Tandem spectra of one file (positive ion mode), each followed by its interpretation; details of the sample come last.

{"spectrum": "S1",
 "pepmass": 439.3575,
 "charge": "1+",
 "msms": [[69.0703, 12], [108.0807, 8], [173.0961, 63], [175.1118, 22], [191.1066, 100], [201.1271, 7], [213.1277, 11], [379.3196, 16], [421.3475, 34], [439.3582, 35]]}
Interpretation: The ion is C30H47O2+. Likely class: Steroids and steroid derivatives. Confidence 1.00. Observed at 529 s.
Ranked candidates for C30H46O2 [M+H]+: 0.05 CC(C)CCCC(C)C1CCC2(C)C3=C(C=CC12C)C1(C)CCC(O)C(C)(C)C1=CC3=O; 0.05 CC(CCCC(C)C1CCC2C3=C(CCC21C)C1(C)CCC(O)CC1=CC3=O)C1CC1C (in silico); 0.90 something else
Annotated peaks: 69.0703: C5H9+; 173.0961: C12H13O+; 175.1118: C12H15O+; 191.1066: C12H15O2+; 201.1271: C14H17O+; 213.1277: C15H17O+; 421.3475: C30H45O+ loss of H2O; 439.3582: precursor

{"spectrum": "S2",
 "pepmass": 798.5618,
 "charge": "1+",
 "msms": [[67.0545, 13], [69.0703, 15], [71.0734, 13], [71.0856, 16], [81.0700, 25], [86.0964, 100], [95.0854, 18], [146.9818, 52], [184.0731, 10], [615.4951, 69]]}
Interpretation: Best formula C42H82NO9P as [M+Na]+; not identified further. Observed at 530 s.
Annotated peaks: 67.0545: C5H7+; 69.0703: C5H9+; 71.0856: C5H11+; 81.0700: C6H9+; 86.0964: C5H12N+; 95.0854: C7H11+; 146.9818: C2H5NaO4P+; 615.4951: C37H68NaO5+ loss of C5H14NO4P

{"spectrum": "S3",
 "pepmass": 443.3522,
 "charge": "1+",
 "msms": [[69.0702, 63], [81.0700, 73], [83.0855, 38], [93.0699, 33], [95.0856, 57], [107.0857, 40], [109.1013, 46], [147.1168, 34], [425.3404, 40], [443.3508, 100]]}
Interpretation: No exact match. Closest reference: Ergosterol peroxide, CC(C)C(C)C=CC(C)C1CCC2C1(C)CCC1C23C=CC2(CC(O)CCC12C)OO3 ([M+H]+ 429.3363), shifted by +14.0157 (+CH2). That gives C29H46O3 ([M+H]+). Reads as one more CH2 (methylated form or homolog). Observed at 530 s.
Annotated peaks: 69.0702: C5H9+; 81.0700: C6H9+; 83.0855: C6H11+; 93.0699: C7H9+; 95.0856: C7H11+; 107.0857: C8H11+; 109.1013: C8H13+; 147.1168: C11H15+; 425.3404: C29H45O2+ loss of H2O; 443.3508: precursor

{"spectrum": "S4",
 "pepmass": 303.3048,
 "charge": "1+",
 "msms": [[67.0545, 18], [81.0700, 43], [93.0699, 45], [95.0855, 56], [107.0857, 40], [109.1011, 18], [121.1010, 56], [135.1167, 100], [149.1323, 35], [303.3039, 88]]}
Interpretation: The ion is C22H39+. Confidence 0.98. Observed at 531 s.
Ranked candidates for C22H40O [M+H-H2O]+: 0.05 2-ethyl-3-[(2Z,5Z)-octadeca-2,5-dienyl]oxirane, CCCCCCCCCCCCC=CCC=CCC1OC1CC; 0.03 CCC=CCC=CCC=CC(O)CCCCCCCCCCC (in silico); 0.03 2-dodecyl-3-[(2Z,5Z)-octa-2,5-dienyl]oxirane, CCC=CCC=CCC1OC1CCCCCCCCCCCC; 0.89 something else
Annotated peaks: 67.0545: C5H7+; 81.0700: C6H9+; 93.0699: C7H9+; 95.0855: C7H11+; 107.0857: C8H11+ loss of C14H28; 109.1011: C8H13+ loss of C14H26; 135.1167: C10H15+ loss of C12H24; 149.1323: C11H17+ loss of C11H22; 303.3039: precursor

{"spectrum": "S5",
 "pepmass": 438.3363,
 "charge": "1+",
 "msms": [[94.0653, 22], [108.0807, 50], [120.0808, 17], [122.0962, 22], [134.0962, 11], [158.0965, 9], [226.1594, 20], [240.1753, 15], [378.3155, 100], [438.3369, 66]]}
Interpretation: The ion is C29H44NO2+. Confidence 0.99. Observed at 535 s.
Annotated peaks: 94.0653: C6H8N+; 108.0807: C7H10N+; 120.0808: C8H10N+; 122.0962: C8H12N+; 134.0962: C9H12N+; 158.0965: C11H12N+; 226.1594: C16H20N+; 240.1753: C17H22N+ loss of C12H22O2; 378.3155: C27H40N+ loss of C2H4O2; 438.3369: precursor

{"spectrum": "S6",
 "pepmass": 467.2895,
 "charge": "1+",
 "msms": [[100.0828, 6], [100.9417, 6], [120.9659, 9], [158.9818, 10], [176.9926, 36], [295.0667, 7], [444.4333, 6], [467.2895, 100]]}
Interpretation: No confident match or formula. Observed at 537 s.

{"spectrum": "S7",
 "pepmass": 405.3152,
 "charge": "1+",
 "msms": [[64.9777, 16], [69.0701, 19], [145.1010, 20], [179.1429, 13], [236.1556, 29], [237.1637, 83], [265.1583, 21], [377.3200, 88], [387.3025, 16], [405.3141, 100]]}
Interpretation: Ion formula probably C29H41O+. Confidence 0.76. Observed at 541 s.
Annotated peaks: 69.0701: C5H9+; 145.1010: C11H13+; 179.1429: C12H19O+; 236.1556: C18H20+•; 237.1637: C18H21+ loss of C11H20O; 265.1583: C19H21O+ loss of C10H20; 377.3200: C28H41+ loss of CO; 405.3141: precursor

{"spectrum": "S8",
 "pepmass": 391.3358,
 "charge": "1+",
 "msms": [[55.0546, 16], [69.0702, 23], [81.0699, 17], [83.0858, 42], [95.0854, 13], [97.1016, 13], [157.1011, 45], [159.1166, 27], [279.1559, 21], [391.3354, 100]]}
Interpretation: Level 4: C29H43+. Observed at 547 s.
Annotated peaks: 55.0546: C4H7+; 69.0702: C5H9+; 81.0699: C6H9+; 83.0858: C6H11+; 95.0854: C7H11+; 97.1016: C7H13+; 157.1011: C12H13+; 159.1166: C12H15+; 391.3354: precursor

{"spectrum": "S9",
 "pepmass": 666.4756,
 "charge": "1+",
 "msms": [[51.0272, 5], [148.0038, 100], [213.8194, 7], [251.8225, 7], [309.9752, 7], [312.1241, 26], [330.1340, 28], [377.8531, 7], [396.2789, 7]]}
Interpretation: No confident match or formula. Observed at 554 s.

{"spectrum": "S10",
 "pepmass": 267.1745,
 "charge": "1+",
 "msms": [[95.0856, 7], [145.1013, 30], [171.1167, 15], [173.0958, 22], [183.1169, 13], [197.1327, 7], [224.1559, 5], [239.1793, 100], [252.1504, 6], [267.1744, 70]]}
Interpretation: The ion is C19H23O+. Confidence 1.00. Observed at 554 s.
Annotated peaks: 95.0856: C7H11+ loss of C12H12O; 145.1013: C11H13+ loss of C8H10O; 171.1167: C13H15+ loss of C6H8O; 173.0958: C12H13O+ loss of C7H10; 183.1169: C14H15+ loss of C5H8O; 197.1327: C15H17+ loss of C4H6O; 239.1793: C18H23+ loss of CO; 267.1744: precursor

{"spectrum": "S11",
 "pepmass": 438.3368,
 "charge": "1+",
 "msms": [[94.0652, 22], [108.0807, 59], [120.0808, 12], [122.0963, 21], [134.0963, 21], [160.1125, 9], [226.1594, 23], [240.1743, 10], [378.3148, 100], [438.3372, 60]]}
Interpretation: The ion is C29H44NO2+. Confidence 0.99. Observed at 558 s.
Annotated peaks: 94.0652: C6H8N+; 108.0807: C7H10N+; 120.0808: C8H10N+; 122.0963: C8H12N+; 134.0963: C9H12N+; 160.1125: C11H14N+; 226.1594: C16H20N+; 240.1743: C17H22N+ loss of C12H22O2; 378.3148: C27H40N+ loss of C2H4O2; 438.3372: precursor

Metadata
Source given for the study: environmental samples
Instrument: Q Exactive
Method: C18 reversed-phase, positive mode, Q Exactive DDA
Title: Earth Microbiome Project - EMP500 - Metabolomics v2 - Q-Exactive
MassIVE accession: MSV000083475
